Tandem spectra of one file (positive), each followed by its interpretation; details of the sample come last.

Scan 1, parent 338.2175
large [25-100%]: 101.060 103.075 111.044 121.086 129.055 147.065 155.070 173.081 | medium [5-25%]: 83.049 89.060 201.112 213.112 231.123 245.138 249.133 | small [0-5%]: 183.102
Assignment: Likely formula C15H28O7 ([M+NH4]+, ion C15H32NO7+). Estimated probability 0.99. Elutes at 5.9 min.
Annotated peaks: 83.049: C5H7O+; 89.060: C4H9O2+; 101.060: C5H9O2+; 103.075: C5H11O2+; 111.044: C6H7O2+; 121.086: C5H13O3+; 155.070: C8H11O3+; 173.081: C8H13O4+; 245.138: C12H21O5+; 249.133: C11H21O6+

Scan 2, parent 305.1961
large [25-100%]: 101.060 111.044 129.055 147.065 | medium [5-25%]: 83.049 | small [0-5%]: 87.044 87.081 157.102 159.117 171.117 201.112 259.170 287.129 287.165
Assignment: Likely formula C15H28O6 ([M+H]+, ion C15H29O6+). Likely class: Fatty Acyls. Estimated probability 1.00. Elutes at 6.2 min.
Annotated peaks: 83.049: C5H7O+; 101.060: C5H9O2+; 111.044: C6H7O2+

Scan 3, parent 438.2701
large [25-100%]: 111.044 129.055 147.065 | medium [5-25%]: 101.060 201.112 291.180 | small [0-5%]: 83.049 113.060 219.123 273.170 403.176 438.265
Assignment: Likely formula C20H36O9 ([M+NH4]+, ion C20H40NO9+). Estimated probability 0.97. Elutes at 6.0 min.
Annotated peaks: 83.049: C5H7O+; 101.060: C5H9O2+; 111.044: C6H7O2+; 201.112: C10H17O4+; 219.123: C10H19O5+; 291.180: C14H27O6+; 438.265: precursor

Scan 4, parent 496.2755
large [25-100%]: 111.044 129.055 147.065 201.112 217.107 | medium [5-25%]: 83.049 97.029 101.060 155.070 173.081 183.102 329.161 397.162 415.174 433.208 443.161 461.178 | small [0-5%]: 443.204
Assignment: Likely formula C22H38O11 ([M+NH4]+, ion C22H42NO11+). Likely class: Carboxylic acids and derivatives. Estimated probability 0.95. Elutes at 6.0 min.
Annotated peaks: 83.049: C5H7O+; 97.029: C5H5O2+; 101.060: C5H9O2+; 111.044: C6H7O2+; 155.070: C8H11O3+; 173.081: C8H13O4+; 183.102: C10H15O3+; 201.112: C10H17O4+; 217.107: C10H17O5+; 433.208: C20H33O10+

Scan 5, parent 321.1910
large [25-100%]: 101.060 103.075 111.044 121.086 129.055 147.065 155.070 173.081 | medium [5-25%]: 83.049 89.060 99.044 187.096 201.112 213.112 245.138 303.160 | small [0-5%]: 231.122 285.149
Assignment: Likely formula C15H28O7 ([M+H]+, ion C15H29O7+). Estimated probability 0.98. Elutes at 5.9 min.
Annotated peaks: 83.049: C5H7O+; 89.060: C4H9O2+; 99.044: C5H7O2+; 101.060: C5H9O2+; 103.075: C5H11O2+; 111.044: C6H7O2+; 121.086: C5H13O3+; 155.070: C8H11O3+; 173.081: C8H13O4+; 187.096: C9H15O4+; 201.112: C10H17O4+; 245.138: C12H21O5+

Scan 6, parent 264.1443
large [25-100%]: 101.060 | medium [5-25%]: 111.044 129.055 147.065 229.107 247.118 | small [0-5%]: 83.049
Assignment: Composition C11H22NO6+; not identified further. Estimated probability 1.00. Elutes at 5.9 min.
Annotated peaks: 101.060: C5H9O2+; 111.044: C6H7O2+; 229.107: C11H17O5+; 247.118: C11H19O6+

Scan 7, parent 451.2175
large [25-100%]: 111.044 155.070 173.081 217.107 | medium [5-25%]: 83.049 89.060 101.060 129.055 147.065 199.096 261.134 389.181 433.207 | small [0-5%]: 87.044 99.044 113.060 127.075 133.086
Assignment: Likely formula C20H34O11 ([M+H]+, ion C20H35O11+). Likely class: Carboxylic acids and derivatives. Estimated probability 0.98. Elutes at 6.0 min.
Annotated peaks: 83.049: C5H7O+; 89.060: C4H9O2+; 101.060: C5H9O2+; 111.044: C6H7O2+; 127.075: C7H11O2+; 155.070: C8H11O3+; 173.081: C8H13O4+; 199.096: C10H15O4+; 217.107: C10H17O5+; 261.134: C12H21O6+; 389.181: C18H29O9+; 433.207: C20H33O10+
Possible structures for C20H34O11 [M+H]+ (probability): O=C(O)CCCCC(=O)OCCOCCOC(=O)CCCCC(=O)OCCOCCO (in silico) 0.08; O=C(CCCCC(=O)OCCOCCOC(=O)CCCCC(=O)OCCO)OCCO (in silico) 0.06; not listed 0.86

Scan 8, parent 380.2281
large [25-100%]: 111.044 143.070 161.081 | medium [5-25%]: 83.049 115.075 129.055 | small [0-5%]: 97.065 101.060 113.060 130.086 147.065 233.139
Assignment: Likely formula C17H30O8 ([M+NH4]+, ion C17H34NO8+). Estimated probability 1.00. Elutes at 6.2 min.
Annotated peaks: 83.049: C5H7O+; 111.044: C6H7O2+; 113.060: C6H9O2+; 115.075: C6H11O2+; 143.070: C7H11O3+; 161.081: C7H13O4+; 233.139: C11H21O5+

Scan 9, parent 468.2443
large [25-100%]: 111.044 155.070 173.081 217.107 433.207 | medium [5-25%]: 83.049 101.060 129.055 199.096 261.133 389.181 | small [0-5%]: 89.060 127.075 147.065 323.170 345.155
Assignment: Likely formula C20H34O11 ([M+NH4]+, ion C20H38NO11+). Estimated probability 0.97. Elutes at 6.0 min.
Annotated peaks: 83.049: C5H7O+; 101.060: C5H9O2+; 111.044: C6H7O2+; 155.070: C8H11O3+; 173.081: C8H13O4+; 199.096: C10H15O4+; 217.107: C10H17O5+; 261.133: C12H21O6+; 389.181: C18H29O9+; 433.207: C20H33O10+
Possible structures for C20H34O11 [M+NH4]+ (probability): O=C(O)CCCCC(=O)OCCOCCOCCOCCOC(=O)CCCCC(=O)O 0.07; O=C(CCCCC(=O)OCCOCCOC(=O)CCCCC(=O)OCCO)OCCO (in silico) 0.05; not listed 0.88

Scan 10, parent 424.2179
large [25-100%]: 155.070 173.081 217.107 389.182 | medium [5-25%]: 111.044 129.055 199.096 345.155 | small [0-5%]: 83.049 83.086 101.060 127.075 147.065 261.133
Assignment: Likely formula C18H30O10 ([M+NH4]+, ion C18H34NO10+). Likely class: Carboxylic acids and derivatives. Estimated probability 0.97. Elutes at 5.8 min.
Annotated peaks: 83.049: C5H7O+; 111.044: C6H7O2+; 155.070: C8H11O3+; 173.081: C8H13O4+; 199.096: C10H15O4+; 217.107: C10H17O5+; 345.155: C16H25O8+; 389.182: C18H29O9+
Possible structures for C18H30O10 [M+NH4]+ (probability): O=C(O)CCCCC(=O)OCCOCCOCCOC(=O)CCCCC(=O)O 0.30; O=C(CCCCC(=O)OCCOC(=O)CCCCC(=O)OCCO)OCCO 0.05; O=C(O)CCCCC(=O)OCCOCCOC(=O)CCCCC(=O)OCCO (in silico) 0.03; not listed 0.62

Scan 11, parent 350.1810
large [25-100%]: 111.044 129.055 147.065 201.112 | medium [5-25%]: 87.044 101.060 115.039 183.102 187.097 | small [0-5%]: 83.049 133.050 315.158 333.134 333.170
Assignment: Likely formula C15H24O8 ([M+NH4]+, ion C15H28NO8+). Estimated probability 0.99. Elutes at 6.2 min.
Annotated peaks: 87.044: C4H7O2+; 101.060: C5H9O2+; 111.044: C6H7O2+; 115.039: C5H7O3+; 133.050: C5H9O4+; 183.102: C10H15O3+; 187.097: C9H15O4+; 201.112: C10H17O4+

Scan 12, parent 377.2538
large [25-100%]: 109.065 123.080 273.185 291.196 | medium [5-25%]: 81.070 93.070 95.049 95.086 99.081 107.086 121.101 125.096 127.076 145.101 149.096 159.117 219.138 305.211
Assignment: Likely formula C19H36O7 ([M+H]+, ion C19H37O7+). Likely class: Fatty Acyls. Estimated probability 0.99. Elutes at 6.0 min.
Annotated peaks: 81.070: C6H9+; 93.070: C7H9+; 95.049: C6H7O+; 95.086: C7H11+; 99.081: C6H11O+; 107.086: C8H11+; 109.065: C7H9O+; 121.101: C9H13+; 123.080: C8H11O+; 125.096: C8H13O+; 127.076: C7H11O2+; 145.101: C11H13+; 149.096: C10H13O+; 159.117: C12H15+; 273.185: C18H25O2+; 291.196: C18H27O3+; 305.211: C19H29O3+

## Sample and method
Source given for the study: environmental samples
Instrument: Q Exactive
Study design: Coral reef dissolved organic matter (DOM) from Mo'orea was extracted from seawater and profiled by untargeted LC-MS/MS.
Material: seawater DOM (PPL extract)
Setting: coral reef, Mo'orea
Method: Q Exactive LC-MS/MS, PPL extract
Project: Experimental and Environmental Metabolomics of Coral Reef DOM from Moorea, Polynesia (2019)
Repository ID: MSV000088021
